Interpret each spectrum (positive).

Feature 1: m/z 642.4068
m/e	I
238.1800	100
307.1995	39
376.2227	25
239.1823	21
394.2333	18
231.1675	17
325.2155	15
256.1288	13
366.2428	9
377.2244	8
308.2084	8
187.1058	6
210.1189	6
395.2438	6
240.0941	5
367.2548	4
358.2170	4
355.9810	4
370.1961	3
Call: Likely formula C31H55N5O9 ([M+H]+, ion C31H56N5O9+). Class: Peptidomimetics. RT 344 s.
Structure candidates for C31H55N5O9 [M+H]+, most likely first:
- 0.17 Stephensiolide D, CCCCCCCCCC(=O)NC1C(=O)NC(CO)C(=O)NC(CO)C(=O)NC(C(C)C)C(=O)NC(C(C)CC)C(=O)OC1C
- 0.83 other
Annotated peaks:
- 395.2438 C22H35O6+
- 394.2333 C20H32N3O5+
- 376.2227 C20H30N3O4+
- 325.2155 C22H29O2+
- 308.2084 C15H26N5O2+
- 256.1288 C11H18N3O4+
- 240.0941 C5H14N5O6+
- 238.1800 C14H24NO2+
- 210.1189 C5H16N5O4+

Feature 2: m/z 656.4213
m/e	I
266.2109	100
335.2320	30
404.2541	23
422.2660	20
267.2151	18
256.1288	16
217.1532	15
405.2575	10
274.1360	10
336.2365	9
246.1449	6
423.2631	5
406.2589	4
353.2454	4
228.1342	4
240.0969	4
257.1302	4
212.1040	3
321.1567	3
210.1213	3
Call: Likely formula C32H57N5O9 ([M+H]+, ion C32H58N5O9+). Class: Peptidomimetics. RT 367 s.
Structure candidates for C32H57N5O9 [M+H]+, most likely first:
- 0.12 Stephensiolide G, CCCCCCCCCCCC(=O)NC1C(=O)NC(CO)C(=O)NC(CO)C(=O)NC(C(C)C)C(=O)NC(C(C)C)C(=O)OC1C
- 0.88 other
Annotated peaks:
- 404.2541 C22H34N3O4+
- 335.2320 C19H31N2O3+
- 274.1360 C6H20N5O7+
- 266.2109 C16H28NO2+
- 256.1288 C11H18N3O4+
- 246.1449 C10H20N3O4+

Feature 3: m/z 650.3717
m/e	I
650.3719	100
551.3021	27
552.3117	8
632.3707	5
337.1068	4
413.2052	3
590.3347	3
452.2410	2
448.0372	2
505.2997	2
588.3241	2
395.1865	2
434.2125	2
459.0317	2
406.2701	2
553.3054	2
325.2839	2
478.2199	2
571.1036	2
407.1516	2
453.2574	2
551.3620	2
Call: Likely formula C30H53N5O9 ([M+Na]+, ion C30H53N5NaO9+). Another ion of the same compound would help confirm this. RT 367 s.
Annotated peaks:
- 650.3719 C30H53N5NaO9+ precursor
- 588.3241 C29H47N3NaO8+ (CH6N2O lost)
- 552.3117 C27H47NNaO9+ (C3H6N4 lost)
- 551.3620 C25H51N4O9+ (C5H2NNa lost)
- 551.3021 C25H44N4NaO8+ (C5H9NO lost)
- 452.2410 C27H34NO5+
- 413.2052 C21H30N2NaO5+
- 407.1516 C16H24N4NaO7+
- 325.2839 C19H37N2O2+

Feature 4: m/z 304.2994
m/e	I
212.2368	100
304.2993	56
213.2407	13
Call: Benzododecinium, CCCCCCCCCCCC[N+](C)(C)Cc1ccccc1 or a close isomer (C21H38N, [M]+). Class: Benzene and substituted derivatives. RT 388 s.
Structure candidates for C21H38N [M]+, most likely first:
- 0.95 Benzododecinium, CCCCCCCCCCCC[N+](C)(C)Cc1ccccc1
- 0.05 other
Annotated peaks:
- 304.2993 C21H38N+ precursor
- 212.2368 C14H30N+ (C7H8 lost)

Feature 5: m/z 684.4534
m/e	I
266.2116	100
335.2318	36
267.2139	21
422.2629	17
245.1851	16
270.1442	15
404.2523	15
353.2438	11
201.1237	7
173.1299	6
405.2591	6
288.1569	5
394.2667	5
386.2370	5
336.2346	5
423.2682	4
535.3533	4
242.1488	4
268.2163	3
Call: Likely formula C34H61N5O9 ([M+H]+, ion C34H62N5O9+). Class: Peptidomimetics. RT 389 s.
Structure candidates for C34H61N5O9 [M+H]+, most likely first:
- 0.10 Stephensiolide K, CCCCCCCCCCCC(=O)NC1C(=O)NC(CO)C(=O)NC(CO)C(=O)NC(C(C)CC)C(=O)NC(C(C)CC)C(=O)OC1C
- 0.90 other
Annotated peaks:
- 535.3533 C33H47N2O4+
- 422.2629 C22H36N3O5+
- 405.2591 C19H37N2O7+
- 404.2523 C22H34N3O4+
- 394.2667 C16H36N5O6+
- 386.2370 C16H36NO9+
- 353.2438 C19H33N2O4+
- 335.2318 C19H31N2O3+
- 270.1442 C12H20N3O4+
- 266.2116 C16H28NO2+
- 245.1851 C12H25N2O3+
- 201.1237 C9H17N2O3+

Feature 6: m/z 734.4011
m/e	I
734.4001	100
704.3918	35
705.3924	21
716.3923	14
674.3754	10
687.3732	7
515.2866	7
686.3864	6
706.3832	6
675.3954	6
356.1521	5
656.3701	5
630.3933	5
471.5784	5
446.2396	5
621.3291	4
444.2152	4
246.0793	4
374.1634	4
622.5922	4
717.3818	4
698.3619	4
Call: Level 4: C39H52FN7O6 | [M+H]+. RT 394 s.
Annotated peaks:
- 734.4001 C39H53FN7O6+ precursor
- 716.3923 C39H51FN7O5+ (H2O lost)
- 706.3832 C38H51FN6O6+•
- 704.3918 C38H51FN7O5+ (CH2O lost)
- 687.3732 C37H49N7O6+•
- 675.3954 C38H53N5O6+•
- 674.3754 C37H50N6O6+•
- 356.1521 C18H19FN5O2+

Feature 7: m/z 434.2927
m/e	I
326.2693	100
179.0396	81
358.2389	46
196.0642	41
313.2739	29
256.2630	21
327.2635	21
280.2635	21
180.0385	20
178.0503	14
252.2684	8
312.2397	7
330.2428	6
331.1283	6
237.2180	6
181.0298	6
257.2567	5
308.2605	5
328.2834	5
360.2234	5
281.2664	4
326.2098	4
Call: Likely formula C22H43NO5S ([M+H]+, ion C22H44NO5S+). Class: Carboxylic acids and derivatives. RT 423 s.
Annotated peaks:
- 330.2428 C21H32NO2+
- 328.2834 C19H38NO3+
- 326.2693 C19H36NO3+
- 313.2739 C19H37O3+
- 280.2635 C18H34NO+
- 256.2630 C16H34NO+
- 252.2684 C17H34N+
- 196.0642 C6H14NO4S+
- 179.0396 C9H9NOS+•

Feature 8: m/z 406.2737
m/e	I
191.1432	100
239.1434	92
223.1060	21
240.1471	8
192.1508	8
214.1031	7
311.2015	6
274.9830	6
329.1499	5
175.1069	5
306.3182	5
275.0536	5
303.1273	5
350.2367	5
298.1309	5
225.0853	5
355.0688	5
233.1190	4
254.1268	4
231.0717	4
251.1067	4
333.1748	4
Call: Likely formula C27H32O2 ([M+NH4]+, ion C27H36NO2+). Class: Benzene and substituted derivatives. RT 444 s.
Annotated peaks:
- 311.2015 C21H27O2+ (C6H9N lost)
- 239.1434 C17H19O+
- 191.1432 C13H19O+

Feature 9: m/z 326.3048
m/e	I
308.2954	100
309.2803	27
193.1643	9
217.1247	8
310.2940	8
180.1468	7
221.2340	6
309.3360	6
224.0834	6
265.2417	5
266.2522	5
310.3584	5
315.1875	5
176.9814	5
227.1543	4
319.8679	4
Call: The ion is C20H40NO2+. RT 460 s.
Annotated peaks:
- 308.2954 C20H38NO+ (H2O lost)

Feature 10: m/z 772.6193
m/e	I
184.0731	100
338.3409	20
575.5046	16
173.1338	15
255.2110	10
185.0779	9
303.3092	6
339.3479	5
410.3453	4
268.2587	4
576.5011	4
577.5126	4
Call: [M+H]+ of PC O-36:2, C44H86NO7P (rule-based lipid annotation). RT 556 s.
Annotated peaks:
- 575.5046 C37H67O4+
- 338.3409 C22H44NO+
- 255.2110 C19H27+
- 184.0731 C5H15NO4P+

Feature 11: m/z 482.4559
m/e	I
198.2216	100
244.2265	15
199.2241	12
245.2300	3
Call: The ion is C30H60NO3+. RT 619 s.
Annotated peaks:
- 244.2265 C14H30NO2+
- 198.2216 C13H28N+

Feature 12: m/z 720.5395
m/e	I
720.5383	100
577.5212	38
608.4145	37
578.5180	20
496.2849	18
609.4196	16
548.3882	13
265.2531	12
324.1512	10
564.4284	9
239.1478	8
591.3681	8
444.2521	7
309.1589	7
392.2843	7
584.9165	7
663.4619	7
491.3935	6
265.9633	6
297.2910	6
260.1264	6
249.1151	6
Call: No confident match or formula. RT 650 s.

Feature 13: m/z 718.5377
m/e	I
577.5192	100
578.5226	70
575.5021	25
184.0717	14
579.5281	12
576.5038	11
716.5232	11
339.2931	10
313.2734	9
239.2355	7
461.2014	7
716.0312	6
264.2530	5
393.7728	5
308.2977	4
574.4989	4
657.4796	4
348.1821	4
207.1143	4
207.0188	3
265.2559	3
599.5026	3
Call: The ion is C39H77NO8P+. Class: Glycerophospholipids. RT 726 s.
Annotated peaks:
- 577.5192 C37H69O4+
- 575.5021 C37H67O4+
- 339.2931 C24H37N+•
- 313.2734 C19H37O3+

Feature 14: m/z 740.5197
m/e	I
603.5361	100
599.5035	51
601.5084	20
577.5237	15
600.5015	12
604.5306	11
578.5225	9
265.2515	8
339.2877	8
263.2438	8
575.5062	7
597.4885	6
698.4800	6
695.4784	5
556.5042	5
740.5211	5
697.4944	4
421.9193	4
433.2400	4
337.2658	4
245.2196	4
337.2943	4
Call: [M+Na]+ of PE 34:1, C39H76NO8P. Another ion of the same compound would help confirm this. RT 727 s.
Annotated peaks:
- 740.5211 C39H76NNaO8P+ precursor
- 604.5306 C38H70NO4+
- 556.5042 C35H67NNaO2+
- 265.2515 C18H33O+

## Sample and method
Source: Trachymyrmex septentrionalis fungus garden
Mass spectrometer: maXis
Study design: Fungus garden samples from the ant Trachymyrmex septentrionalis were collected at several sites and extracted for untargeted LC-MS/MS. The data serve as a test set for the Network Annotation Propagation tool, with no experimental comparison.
Method: C18 reversed phase, ESI, maXis Q-TOF
Material: fungus garden
Extract: dichloromethane/methanol
Title: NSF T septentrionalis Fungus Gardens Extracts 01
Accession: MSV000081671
